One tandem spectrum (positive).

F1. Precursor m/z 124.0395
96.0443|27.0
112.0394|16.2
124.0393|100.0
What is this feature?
Composition C6H6NO2+; not identified further. Estimated probability 0.99. Retention 209 s.
Annotated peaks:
- m/z 124.0393 C6H6NO2+ precursor
- m/z 96.0443 C5H6NO+

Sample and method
Source: Mus musculus
Instrument: Q Exactive
Preparation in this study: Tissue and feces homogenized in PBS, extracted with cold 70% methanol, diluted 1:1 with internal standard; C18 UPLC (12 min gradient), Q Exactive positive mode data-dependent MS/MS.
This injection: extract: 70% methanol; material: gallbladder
Study: BAAT knockout mouse metabolome
Keywords: Mouse, bile acid, BAAT
